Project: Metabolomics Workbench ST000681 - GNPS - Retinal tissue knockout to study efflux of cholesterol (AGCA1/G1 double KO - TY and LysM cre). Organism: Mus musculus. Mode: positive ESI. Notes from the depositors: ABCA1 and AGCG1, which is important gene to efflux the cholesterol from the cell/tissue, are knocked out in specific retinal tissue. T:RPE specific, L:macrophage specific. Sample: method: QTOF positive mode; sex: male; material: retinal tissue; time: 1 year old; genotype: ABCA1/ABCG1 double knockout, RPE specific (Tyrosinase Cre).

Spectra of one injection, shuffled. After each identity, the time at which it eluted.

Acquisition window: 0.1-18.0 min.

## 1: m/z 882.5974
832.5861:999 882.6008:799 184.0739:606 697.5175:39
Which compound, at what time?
phosphatidylcholine; PC 44:10; C52H84NO8P; [M+H]+. Only the total of carbons and double bonds is known. RT 369 s.
Peaks: 184.0739 C5H15NO4P+; 832.5861 C48H83NO8P+ loss of C4H2; 882.6008 precursor

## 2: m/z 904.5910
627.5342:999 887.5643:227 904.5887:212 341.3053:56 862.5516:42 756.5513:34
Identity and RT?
phosphatidylinositol; PI 38:4; C47H83O13P; [M+NH4]+. RT 355 s.
Peaks: 341.3053 C21H41O3+; 627.5342 C41H71O4+; 862.5516 C44H81NO13P+ loss of C3H6; 887.5643 C47H84O13P+ loss of NH3; 904.5887 precursor

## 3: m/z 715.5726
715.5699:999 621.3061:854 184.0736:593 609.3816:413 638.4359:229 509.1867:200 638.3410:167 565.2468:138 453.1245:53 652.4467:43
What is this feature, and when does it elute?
[M+H]+ of SM 35:2;O2, C40H79N2O6P (rule-based lipid annotation). RT 337 s.
Peaks: 184.0736 C5H15NO4P+; 715.5699 precursor

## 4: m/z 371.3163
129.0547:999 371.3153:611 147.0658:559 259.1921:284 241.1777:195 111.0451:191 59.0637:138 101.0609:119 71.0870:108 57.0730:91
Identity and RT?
Ion formula C22H43O4+; adduct and structure open. Class: Fatty Acyls. RT 249 s.
Peaks: 71.0870 C5H11+; 101.0609 C5H9O2+; 111.0451 C6H7O2+; 129.0547 C6H9O3+; 147.0658 C6H11O4+; 259.1921 C14H27O4+; 371.3153 precursor

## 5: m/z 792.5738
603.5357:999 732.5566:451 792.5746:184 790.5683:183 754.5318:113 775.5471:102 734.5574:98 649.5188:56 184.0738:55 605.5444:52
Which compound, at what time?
Ion formula C42H83NO10P+; adduct and structure open. Class: Glycerophospholipids. RT 360 s.
Peaks: 184.0738 C5H15NO4P+; 603.5357 C39H71O4+; 649.5188 C36H74O7P+; 732.5566 C40H79NO8P+ loss of C2H4O2; 775.5471 C42H80O10P+ loss of NH3

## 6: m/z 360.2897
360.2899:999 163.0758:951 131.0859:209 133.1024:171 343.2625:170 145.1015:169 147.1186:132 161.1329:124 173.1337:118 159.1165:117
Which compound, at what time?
Ion formula C23H38NO2+; adduct and structure open. RT 224 s.
Peaks: 131.0859 C10H11+; 133.1024 C10H13+; 145.1015 C11H13+; 147.1186 C11H15+; 159.1165 C12H15+; 161.1329 C12H17+; 163.0758 C10H11O2+; 173.1337 C13H17+; 343.2625 C23H35O2+ loss of NH3; 360.2899 precursor

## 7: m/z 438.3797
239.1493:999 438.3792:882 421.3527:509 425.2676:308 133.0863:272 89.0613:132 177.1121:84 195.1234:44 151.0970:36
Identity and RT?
C23H52NO6+; most likely C23H48O6 as [M+NH4]+. No structure assigned. Class: Organooxygen compounds. RT 126 s.
Peaks: 195.1234 C8H19O5+; 239.1493 C10H23O6+; 421.3527 C23H49O6+ loss of NH3; 438.3792 precursor
Chance of each structure for C23H48O6 [M+NH4]+: 2-[2-[2-[2-(2-tridecoxyethoxy)ethoxy]ethoxy]ethoxy]ethanol, CCCCCCCCCCCCCOCCOCCOCCOCCOCCO 0.20; CCCCCCCCCCCC(C)OCCOCCOCCOCCOCCO (in silico) 0.08; CC(C)CC(C)CCCC(C)CCOCCOCCOCCOCCOCCO 0.03; something else 0.69

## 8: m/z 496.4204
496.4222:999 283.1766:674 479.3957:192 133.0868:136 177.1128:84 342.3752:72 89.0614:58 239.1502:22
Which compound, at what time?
C26H58NO7+; most likely C26H54O7 as [M+NH4]+. No structure assigned. Class: Organooxygen compounds. RT 144 s.
Peaks: 283.1766 C12H27O7+; 342.3752 C22H48NO+; 479.3957 C26H55O7+ loss of NH3; 496.4222 precursor
Chance of each structure for C26H54O7 [M+NH4]+: 3,6,9,12,15,18-Hexaoxadotriacontan-1-ol, CCCCCCCCCCCCCCOCCOCCOCCOCCOCCOCCO 0.30; CCCCCCCCCCCCC(C)OCCOCCOCCOCCOCCOCCO (in silico) 0.07; something else 0.63

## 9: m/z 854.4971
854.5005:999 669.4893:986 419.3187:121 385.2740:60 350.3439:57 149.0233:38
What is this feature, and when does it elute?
phosphatidylserine; PS 42:11; C48H72NO10P; [M+H]+. Only the total of carbons and double bonds is known. RT 266 s.
Peaks: 350.3439 C23H44NO+; 419.3187 C26H43O4+; 854.5005 precursor

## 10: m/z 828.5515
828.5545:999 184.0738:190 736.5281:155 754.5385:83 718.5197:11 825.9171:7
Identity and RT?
Level 3: PC 40:9 | C48H78NO8P | [M+H]+. RT 317 s.
Peaks: 184.0738 C5H15NO4P+; 718.5197 C42H73NO6P+; 736.5281 C42H75NO7P+ loss of C6H4O; 828.5545 precursor

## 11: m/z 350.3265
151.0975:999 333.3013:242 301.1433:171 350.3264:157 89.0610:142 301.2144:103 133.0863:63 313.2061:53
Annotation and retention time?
C19H44NO4+; most likely C19H40O4 as [M+NH4]+. No structure assigned. Class: Organooxygen compounds. RT 134 s.
Peaks: 151.0975 C6H15O4+; 333.3013 C19H41O4+ loss of NH3; 350.3264 precursor
Chance of each structure for C19H40O4 [M+NH4]+: 2-[2-(2-tridecoxyethoxy)ethoxy]ethanol, CCCCCCCCCCCCCOCCOCCOCCO 0.50; something else 0.50

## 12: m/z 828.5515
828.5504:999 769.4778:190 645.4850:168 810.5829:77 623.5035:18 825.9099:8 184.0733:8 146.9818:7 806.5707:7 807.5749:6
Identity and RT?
C46H80NNaO8P+; most likely C46H80NO8P as [M+Na]+. No structure assigned. Class: Glycerophospholipids. RT 364 s.
Peaks: 769.4778 C43H71NaO8P+ loss of C3H9N; 828.5504 precursor

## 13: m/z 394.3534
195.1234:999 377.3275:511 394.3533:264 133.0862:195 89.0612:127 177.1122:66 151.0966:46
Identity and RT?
C21H48NO5+; most likely C21H44O5 as [M+NH4]+. No structure assigned. Class: Organooxygen compounds. RT 131 s.
Peaks: 151.0966 C6H15O4+; 195.1234 C8H19O5+; 377.3275 C21H45O5+ loss of NH3; 394.3533 precursor
Chance of each structure for C21H44O5 [M+NH4]+: 2-[2-[2-(2-tridecoxyethoxy)ethoxy]ethoxy]ethanol, CCCCCCCCCCCCCOCCOCCOCCOCCO 0.26; 2-[2-[2-[2-(11-methyldodecoxy)ethoxy]ethoxy]ethoxy]ethanol, CC(C)CCCCCCCCCCOCCOCCOCCOCCO 0.03; something else 0.71

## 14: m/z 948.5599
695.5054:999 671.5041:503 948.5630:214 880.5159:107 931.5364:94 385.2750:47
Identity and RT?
Lipid: PI 42:10 (C51H79O13P, [M+NH4]+). RT 287 s.
Peaks: 931.5364 C51H80O13P+ loss of NH3; 948.5630 precursor

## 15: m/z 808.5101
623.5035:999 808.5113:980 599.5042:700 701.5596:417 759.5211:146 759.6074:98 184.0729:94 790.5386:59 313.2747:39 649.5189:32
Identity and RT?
Fragments are those of a phosphatidylserine. Mass fits PS 38:6, C44H74NO10P, as [M+H]+. RT 314 s.
Peaks: 599.5042 C39H67O4+; 808.5113 precursor

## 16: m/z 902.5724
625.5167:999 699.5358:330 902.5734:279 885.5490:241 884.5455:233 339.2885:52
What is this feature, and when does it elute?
Level 3: PI 38:5 | C47H81O13P | [M+NH4]+. RT 320 s.
Peaks: 339.2885 C21H39O3+; 699.5358 C40H76O7P+; 885.5490 C47H82O13P+ loss of NH3; 902.5734 precursor

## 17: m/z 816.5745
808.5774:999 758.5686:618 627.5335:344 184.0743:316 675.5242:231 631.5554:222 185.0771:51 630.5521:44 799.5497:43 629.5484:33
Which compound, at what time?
Precursor ion composition C44H83NO10P+; no structure assigned. RT 366 s.
Peaks: 184.0743 C5H15NO4P+; 675.5242 C41H71O7+; 758.5686 C42H81NO8P+ loss of C2H2O2; 799.5497 C44H80O10P+ loss of NH3

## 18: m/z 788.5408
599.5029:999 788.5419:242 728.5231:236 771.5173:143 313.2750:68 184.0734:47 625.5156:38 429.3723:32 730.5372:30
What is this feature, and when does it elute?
Ion formula C42H79NO10P+; adduct and structure open. Class: Glycerophospholipids. RT 325 s.
Peaks: 184.0734 C5H15NO4P+; 313.2750 C19H37O3+; 599.5029 C39H67O4+; 728.5231 C40H75NO8P+ loss of C2H4O2; 771.5173 C42H76O10P+ loss of NH3; 788.5419 precursor

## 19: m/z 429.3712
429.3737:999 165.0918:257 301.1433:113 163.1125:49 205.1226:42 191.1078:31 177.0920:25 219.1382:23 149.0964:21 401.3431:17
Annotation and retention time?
Ion formula C29H49O2+; adduct and structure open. Class: Prenol lipids. RT 324 s.
Peaks: 149.0964 C10H13O+; 163.1125 C11H15O+; 165.0918 C10H13O2+; 177.0920 C11H13O2+; 191.1078 C12H15O2+; 205.1226 C13H17O2+; 219.1382 C14H19O2+; 401.3431 C27H45O2+ loss of C2H4; 429.3737 precursor
Chance of each structure for C29H48O2 [M+H]+: Cc1c(C)c2c(c(C)c1O)CCC(C)(C=CCC(C)CCCC(C)CCCC(C)C)O2 0.26; something else 0.74

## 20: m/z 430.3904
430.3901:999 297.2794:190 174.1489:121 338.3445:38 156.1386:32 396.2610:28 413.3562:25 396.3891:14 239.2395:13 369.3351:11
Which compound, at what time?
Ion formula C25H52NO4+; adduct and structure open. Class: Fatty Acyls. RT 240 s.
Peaks: 156.1386 C9H18NO+; 174.1489 C9H20NO2+; 239.2395 C16H31O+; 297.2794 C19H37O2+; 338.3445 C22H44NO+ loss of C3H8O3; 369.3351 C23H45O3+ loss of C2H7NO; 430.3901 precursor

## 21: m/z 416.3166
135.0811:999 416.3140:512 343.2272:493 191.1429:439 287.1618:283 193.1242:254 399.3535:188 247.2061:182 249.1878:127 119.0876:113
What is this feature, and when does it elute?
Ion formula C26H42NO3+; adduct and structure open. Class: Benzene and substituted derivatives. RT 259 s.
Peaks: 135.0811 C9H11O+; 191.1429 C13H19O+; 193.1242 C12H17O2+; 247.2061 C17H27O+; 249.1878 C16H25O2+; 343.2272 C22H31O3+ loss of C4H11N; 416.3140 precursor
Chance of each structure for C26H38O3 [M+NH4]+: CC(C)(C)c1ccc(OCCCOCCCOc2ccc(C(C)(C)C)cc2)cc1 (in silico) 0.11; something else 0.89

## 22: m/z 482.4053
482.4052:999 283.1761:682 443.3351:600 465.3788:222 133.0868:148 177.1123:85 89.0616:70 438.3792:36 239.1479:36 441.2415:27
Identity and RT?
C25H56NO7+; most likely C25H52O7 as [M+NH4]+. No structure assigned. Class: Organooxygen compounds. RT 126 s.
Peaks: 239.1479 C10H23O6+; 283.1761 C12H27O7+; 465.3788 C25H53O7+ loss of NH3; 482.4052 precursor
Chance of each structure for C25H52O7 [M+NH4]+: CCCCCCCCCCCCCOCCOCCOCCOCCOCCOCCO 0.20; CCCCCCCCCCCC(C)OCCOCCOCCOCCOCCOCCO (in silico) 0.09; something else 0.71

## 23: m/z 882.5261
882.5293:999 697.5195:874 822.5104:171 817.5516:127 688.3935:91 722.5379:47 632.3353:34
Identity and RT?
Fragments are those of a phosphatidylserine. Mass fits PS 44:11, C50H76NO10P, as [M+H]+. RT 305 s.
Peaks: 688.3935 C38H59NO8P+; 822.5104 C48H73NO8P+ loss of C2H4O2; 882.5293 precursor

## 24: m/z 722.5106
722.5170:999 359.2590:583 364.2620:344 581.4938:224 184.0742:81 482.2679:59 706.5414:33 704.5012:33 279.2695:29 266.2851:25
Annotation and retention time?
Ion formula C41H73NO7P+; adduct and structure open. Class: Glycerophospholipids. RT 372 s.
Peaks: 184.0742 C5H15NO4P+; 266.2851 C18H36N+; 279.2695 C19H35O+; 359.2590 C23H35O3+; 482.2679 C25H41NO6P+; 581.4938 C39H65O3+; 704.5012 C41H71NO6P+ loss of H2O; 722.5170 precursor

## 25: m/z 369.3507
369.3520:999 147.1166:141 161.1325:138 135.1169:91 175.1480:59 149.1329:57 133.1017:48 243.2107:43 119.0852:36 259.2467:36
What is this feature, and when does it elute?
Ion formula C27H45+; adduct and structure open. Class: Steroids and steroid derivatives. RT 356 s.
Peaks: 119.0852 C9H11+; 133.1017 C10H13+; 135.1169 C10H15+; 147.1166 C11H15+; 149.1329 C11H17+; 161.1325 C12H17+; 175.1480 C13H19+; 243.2107 C18H27+; 369.3520 precursor

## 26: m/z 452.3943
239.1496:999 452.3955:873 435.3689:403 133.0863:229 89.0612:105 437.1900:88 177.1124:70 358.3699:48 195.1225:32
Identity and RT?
C24H54NO6+; most likely C24H50O6 as [M+NH4]+. No structure assigned. Class: Organooxygen compounds. RT 149 s.
Peaks: 239.1496 C10H23O6+; 358.3699 C22H48NO2+ loss of C2H6O4; 435.3689 C24H51O6+ loss of NH3; 452.3955 precursor
Chance of each structure for C24H50O6 [M+NH4]+: CCCCCCCCCCCCCCOCCOCCOCCOCCOCCO 0.43; CCCCCCCCCCCCC(C)OCCOCCOCCOCCOCCO (in silico) 0.05; something else 0.52

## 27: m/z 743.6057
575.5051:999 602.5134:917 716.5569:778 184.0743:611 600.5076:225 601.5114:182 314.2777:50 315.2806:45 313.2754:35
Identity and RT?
Fragments are those of a sphingomyelin. Mass fits SM 37:2;O2, C42H83N2O6P, as [M+H]+. RT 378 s.
Peaks: 184.0743 C5H15NO4P+
